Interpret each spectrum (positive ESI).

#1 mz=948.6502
466.315 (999, C26H44NO6+), 467.319 (438), 430.293 (338), 488.297 (280), 448.307 (205, C26H42NO5+), 412.282 (196), 449.312 (173, C23H45O8+), 931.623 (153, C52H87N2O12+ (NH3 lost)), 483.345 (115), 933.615 (96), 431.295 (95), 484.343 (93, C30H46NO4+), 468.319 (92), 489.298 (89), 932.612 (87), 504.277 (79), 414.294 (77, C21H40N3O5+), 531.113 (75), 337.293 (71), 466.911 (70), 603.022 (69), 448.345 (68), 751.847 (68), 275.101 (66, C14H15N2O4+), 896.811 (62), 932.683 (62), 466.799 (61), 468.695 (60)
Interpretation: The ion is C52H90N3O12+. This ion alone may not settle the call. Estimated probability 0.98. Eluted at 302 s.

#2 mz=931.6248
430.296 (999, C26H40NO4+), 412.285 (914, C26H38NO3+), 466.318 (808, C26H44NO6+), 448.306 (659, C26H42NO5+), 431.297 (321), 467.322 (306), 413.287 (280), 449.306 (148), 337.251 (108, C24H33O+), 931.622 (81, C52H87N2O12+ precursor), 468.328 (65), 450.312 (56), 488.293 (53, C35H38NO+), 432.299 (52), 466.438 (45), 433.712 (44), 414.284 (43, C22H40NO6+), 412.378 (40), 423.276 (38), 348.423 (35), 158.078 (34), 344.405 (34), 414.325 (33), 426.176 (32), 339.106 (31), 114.054 (31), 373.738 (31)
Interpretation: The ion is C52H87N2O12+. Estimated probability 1.00. Eluted at 304 s.

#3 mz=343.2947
240.231 (999, C15H30NO+), 183.173 (182, C12H23O+), 241.234 (159), 123.116 (73, C9H15+), 113.133 (46, C8H17+), 96.087 (42), 171.128 (42), 149.061 (41), 165.161 (41), 160.124 (40), 229.125 (40), 105.037 (38), 108.093 (38), 109.099 (38), 113.004 (38), 213.026 (38), 216.153 (37), 221.085 (37), 196.099 (36), 194.100 (35), 121.095 (34), 242.076 (34), 184.172 (32), 177.995 (30)
Interpretation: The ion is C19H39N2O3+. Estimated probability 1.00. Eluted at 328 s.

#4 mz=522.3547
184.073 (999), 339.288 (504, C21H39O3+), 104.107 (118, C5H14NO+), 340.295 (114), 185.083 (106, C12H11NO+•), 149.017 (104), 264.280 (101), 504.359 (99), 152.059 (98), 124.996 (95), 440.865 (88), 315.286 (84), 97.066 (83), 86.101 (81), 130.158 (81), 347.162 (81), 60.939 (79), 185.056 (79), 134.110 (77), 358.149 (75), 81.067 (74), 174.029 (74), 341.304 (73, C21H41O3+), 352.283 (69, C21H38NO3+), 121.104 (68), 151.143 (67), 329.252 (67), 337.264 (67)
Interpretation: Lipid: LPC 18:1 (C26H52NO7P, [M+H]+). Eluted at 405 s.

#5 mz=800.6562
184.073 (999), 264.268 (285, C18H34N+), 602.585 (220, C40H76NO2+), 620.596 (162, C40H78NO3+), 282.277 (110, C18H36NO+), 185.074 (99), 604.600 (80, C40H78NO2+), 782.651 (78), 265.270 (76), 661.631 (64), 252.269 (58, C17H34N+), 86.100 (57), 181.195 (55, C13H25+), 104.108 (53), 260.089 (53, C7H19NO7P+), 659.594 (53, C43H79O4+), 303.136 (50), 356.416 (48), 603.586 (48), 622.588 (48), 363.275 (48), 368.343 (46), 660.584 (46), 783.658 (46), 266.275 (45), 590.571 (45), 605.608 (45), 271.277 (43)
Interpretation: Lipid: PC O-38:2 (C46H90NO7P, [M+H]+). Eluted at 455 s.

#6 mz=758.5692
184.074 (999), 758.577 (137, C42H81NO8P+ precursor), 185.078 (118), 204.086 (52, C8H14NO5+), 255.249 (52), 321.241 (50, C20H33O3+), 184.177 (48), 756.547 (46), 341.299 (44), 282.285 (43), 86.096 (42, C5H12N+), 186.074 (41), 339.286 (41), 371.175 (41, C22H28O3P+), 378.314 (41), 381.265 (41), 360.277 (40), 455.215 (40), 661.622 (40), 129.049 (39), 339.187 (39), 461.270 (39), 337.271 (39), 366.144 (39), 541.933 (39), 469.251 (37), 473.350 (37), 268.260 (36)
Interpretation: [M+H]+ of PC 34:2, C42H80NO8P (rule-based lipid annotation). Eluted at 464 s.

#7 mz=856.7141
184.073 (999), 305.978 (139), 283.017 (127), 313.273 (113, C19H37O3+), 268.010 (107), 852.681 (104), 856.713 (104, C50H99NO7P+ precursor), 104.106 (103, C5H14NO+), 283.996 (103), 677.664 (101), 175.830 (92), 706.305 (87), 496.172 (83), 124.994 (80), 185.079 (79), 758.559 (79), 670.619 (78), 147.111 (76), 601.968 (76), 529.245 (75), 799.507 (73), 288.194 (71, C18H26NO2+), 111.112 (70), 520.512 (70), 574.032 (70), 397.238 (69), 133.090 (67), 148.176 (67)
Interpretation: Lipid: PC O-42:2 (C50H98NO7P, [M+H]+). Eluted at 633 s.

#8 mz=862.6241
520.507 (999, C34H66NO2+), 264.268 (643, C18H34N+), 521.513 (357), 502.502 (280), 184.073 (274), 265.273 (184), 503.503 (135), 538.515 (132, C34H68NO3+), 844.615 (132, C46H86NO12+ (H2O lost)), 282.278 (123, C18H36NO+), 504.516 (97, C34H66NO+), 522.514 (87), 252.270 (84, C17H34N+), 490.499 (82, C33H64NO+), 283.999 (76), 491.501 (64), 845.618 (64), 859.857 (61), 494.310 (59), 256.264 (52, C16H34NO+), 859.572 (52), 565.355 (51), 522.593 (49), 682.560 (49, C40H76NO7+), 684.583 (49), 301.160 (46), 660.678 (46), 760.591 (46)
Interpretation: Level 3: C46H87NO13 | [M+H]+ | Hex2Cer 18:1;O2/16:0 or isomer. Eluted at 634 s.

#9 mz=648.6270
264.268 (999, C18H34N+), 262.252 (744, C18H32N+), 252.267 (514, C17H34N+), 646.634 (427), 648.630 (297, C42H82NO3+ precursor), 283.276 (295), 282.278 (254, C18H36NO+), 265.275 (236), 263.257 (200), 284.294 (198, C18H38NO+), 299.259 (193, C18H35O3+), 646.550 (193), 62.938 (191), 85.101 (179, C6H13+), 219.763 (179), 277.220 (179), 631.484 (177), 336.326 (174, C22H42NO+), 110.071 (167), 48.047 (160), 293.203 (160), 162.019 (158), 192.183 (155), 367.321 (155, C23H43O3+), 91.055 (153), 253.287 (153, C18H37+), 97.066 (148), 123.114 (148)
Interpretation: Fragments are those of a ceramide. Mass fits Cer 42:2;O2, C42H81NO3, as [M+H]+. Eluted at 657 s.

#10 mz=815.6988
184.074 (999), 813.678 (141), 617.636 (108, C41H81N2O+), 207.995 (95), 185.080 (84), 132.097 (76), 494.572 (73), 448.394 (71), 633.687 (71, C44H89O+), 604.450 (67), 794.559 (66), 259.232 (64), 86.100 (63), 282.279 (63, C18H36NO+), 170.194 (62), 247.159 (62), 167.104 (61), 252.273 (61), 265.273 (61), 813.604 (61), 110.021 (60), 339.301 (60, C20H39N2O2+), 461.362 (58), 125.003 (57), 397.369 (57), 337.282 (56), 222.150 (55), 283.215 (55)
Interpretation: Level 3: SM 42:1;O2 | C47H95N2O6P | [M+H]+. Only the total of carbons and double bonds is known. Eluted at 776 s.

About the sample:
Study organism: Pseudomonas aeruginosa group
Instrument: maXis
Run details: setting: pH 6; health: cystic fibrosis; material: sputum culture in artificial CF medium
Dataset: WinCF pH Experiments
